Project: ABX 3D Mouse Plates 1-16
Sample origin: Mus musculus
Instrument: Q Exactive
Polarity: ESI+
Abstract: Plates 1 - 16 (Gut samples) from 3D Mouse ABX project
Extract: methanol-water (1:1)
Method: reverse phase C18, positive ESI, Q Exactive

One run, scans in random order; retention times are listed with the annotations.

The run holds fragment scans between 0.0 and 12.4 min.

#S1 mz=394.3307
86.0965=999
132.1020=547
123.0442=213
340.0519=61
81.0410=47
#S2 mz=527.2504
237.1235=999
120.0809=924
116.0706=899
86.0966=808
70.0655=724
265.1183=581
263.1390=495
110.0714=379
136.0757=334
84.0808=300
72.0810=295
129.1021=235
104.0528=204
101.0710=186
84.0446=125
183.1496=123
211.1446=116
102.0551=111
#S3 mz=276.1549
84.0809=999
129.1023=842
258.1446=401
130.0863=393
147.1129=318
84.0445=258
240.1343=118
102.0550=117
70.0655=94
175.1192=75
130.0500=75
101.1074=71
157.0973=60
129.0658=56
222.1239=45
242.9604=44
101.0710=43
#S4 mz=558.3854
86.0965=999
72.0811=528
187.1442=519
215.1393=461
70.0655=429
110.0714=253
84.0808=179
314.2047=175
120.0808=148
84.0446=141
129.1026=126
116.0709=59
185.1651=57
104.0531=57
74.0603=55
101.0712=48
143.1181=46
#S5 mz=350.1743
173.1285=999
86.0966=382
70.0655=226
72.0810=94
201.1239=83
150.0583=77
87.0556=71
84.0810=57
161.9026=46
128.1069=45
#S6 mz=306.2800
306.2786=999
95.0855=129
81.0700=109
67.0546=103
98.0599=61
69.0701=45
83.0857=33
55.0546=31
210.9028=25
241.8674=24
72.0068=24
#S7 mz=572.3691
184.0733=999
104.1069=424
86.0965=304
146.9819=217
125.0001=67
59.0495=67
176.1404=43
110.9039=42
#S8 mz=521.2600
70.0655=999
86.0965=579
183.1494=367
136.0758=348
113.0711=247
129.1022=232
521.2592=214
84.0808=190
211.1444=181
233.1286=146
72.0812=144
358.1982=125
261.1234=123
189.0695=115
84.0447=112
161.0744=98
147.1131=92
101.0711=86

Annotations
S1 (394.3307): The ion is C24H44NO3+. Likely class: Carboxylic acids and derivatives. Confidence 0.99. RT 7.8 min.
Fragment ions: 132.1020 C6H14NO2+; 123.0442 C7H7O2+; 86.0965 C5H12N+
S2 (527.2504): C27H35N4O7+; most likely C27H34N4O7 as [M+H]+. No structure assigned. RT 2.9 min.
Candidates for C27H34N4O7 [M+H]+, with the chance of each: CC(O)C(N)C(=O)NC(Cc1ccc(O)cc1)C(=O)NC(Cc1ccccc1)C(=O)N1CCCC1C(=O)O (in silico): 0.22; other: 0.78
Fragment ions: 265.1183 C13H17N2O4+; 263.1390 C14H19N2O3+; 237.1235 C12H17N2O3+; 211.1446 C11H19N2O2+; 183.1496 C10H19N2O+; 136.0757 C8H10NO+; 129.1021 C6H13N2O+; 120.0809 C8H10N+; 116.0706 C5H10NO2+; 110.0714 C5H8N3+; 102.0551 C4H8NO2+; 101.0710 C4H9N2O+; 86.0966 C5H12N+; 84.0808 C5H10N+; 84.0446 C4H6NO+; 72.0810 C4H10N+; 70.0655 C4H8N+
S3 (276.1549): Level 3: related to the [M+H]+ ion of Alpha-Aspartyl-lysine, NCCCCC(NC(=O)C(N)CC(=O)O)C(=O)O, with +CH2 (+14.0157 Da). That gives C11H21N3O5 ([M+H]+). Treat the relationship as a lead only. RT 0.2 min.
Fragment ions: 258.1446 C11H20N3O4+; 240.1343 C11H18N3O3+; 157.0973 C7H13N2O2+; 147.1129 C6H15N2O2+; 130.0863 C6H12NO2+; 129.1023 C6H13N2O+; 102.0550 C4H8NO2+; 101.1074 C5H13N2+; 84.0809 C5H10N+
S4 (558.3854): C27H52N5O7+; most likely C27H51N5O7 as [M+H]+. No structure assigned. RT 3.6 min.
Fragment ions: 314.2047 C10H28N5O6+; 215.1393 C10H19N2O3+; 187.1442 C9H19N2O2+; 185.1651 C10H21N2O+; 143.1181 C7H15N2O+; 129.1026 C6H13N2O+; 120.0808 C8H10N+; 116.0709 C5H10NO2+; 110.0714 C5H8N3+; 101.0712 C4H9N2O+; 86.0965 C5H12N+; 84.0808 C5H10N+; 84.0446 C4H6NO+; 74.0603 C3H8NO+; 72.0811 C4H10N+; 70.0655 C4H8N+
S5 (350.1743): C14H28N3O5S+; most likely C14H27N3O5S as [M+H]+. No structure assigned. Likely class: Carboxylic acids and derivatives. RT 1.7 min.
Candidates for C14H27N3O5S [M+H]+, with the chance of each: Ser-Ile-Met, CCC(C)C(NC(=O)C(N)CO)C(=O)NC(CCSC)C(=O)O: 0.11; Ser-Leu-Met, CSCCC(NC(=O)C(CC(C)C)NC(=O)C(N)CO)C(=O)O: 0.06; other: 0.83
Fragment ions: 201.1239 C9H17N2O3+; 173.1285 C8H17N2O2+; 150.0583 C5H12NO2S+; 128.1069 C7H14NO+; 87.0556 C3H7N2O+; 86.0966 C5H12N+; 84.0810 C5H10N+; 72.0810 C4H10N+; 70.0655 C4H8N+
S6 (306.2800): The ion is C20H36NO+. RT 6.8 min.
Candidates for C20H35NO [M+H]+, with the chance of each: 2-[(8Z,11Z)-heptadeca-8,11-dienyl]-4,5-dihydro-1,3-oxazole, CCCCCC=CCC=CCCCCCCCC1=NCCO1: 0.30; other: 0.70
Fragment ions: 306.2786 C20H36NO+ precursor; 98.0599 C5H8NO+; 95.0855 C7H11+; 83.0857 C6H11+; 81.0700 C6H9+; 69.0701 C5H9+; 67.0546 C5H7+; 55.0546 C4H7+
S7 (572.3691): The ion is C28H56NNaO7P+. Likely class: Glycerophospholipids. This ion alone may not settle the call. Confidence 0.98. RT 6.8 min.
Fragment ions: 176.1404 C10H19NNa+; 146.9819 C2H5NaO4P+; 104.1069 C5H14NO+; 86.0965 C5H12N+; 59.0495 C3H7O+
S8 (521.2600): C25H37N4O8+; most likely C25H36N4O8 as [M+H]+. No structure assigned. Likely class: Polypeptides. Confidence 0.90. RT 2.3 min.
Candidates for C25H36N4O8 [M+H]+, with the chance of each: CCC(C)C(NC(=O)C1CCCN1C(=O)C(N)Cc1ccc(O)cc1)C(=O)NC(CCC(=O)O)C(=O)O (in silico): 0.15; CC(C)CC(NC(=O)C1CCCN1C(=O)C(N)Cc1ccc(O)cc1)C(=O)NC(CCC(=O)O)C(=O)O (in silico): 0.05; other: 0.80
Fragment ions: 521.2592 C25H37N4O8+ precursor; 358.1982 C16H28N3O6+; 261.1234 C14H17N2O3+; 233.1286 C13H17N2O2+; 211.1444 C11H19N2O2+; 189.0695 C15H9+; 183.1494 C10H19N2O+; 147.1131 C6H15N2O2+; 136.0758 C8H10NO+; 129.1022 C6H13N2O+; 113.0711 C5H9N2O+; 101.0711 C4H9N2O+; 86.0965 C5H12N+; 84.0808 C5H10N+; 84.0447 C4H6NO+; 72.0812 C4H10N+; 70.0655 C4H8N+
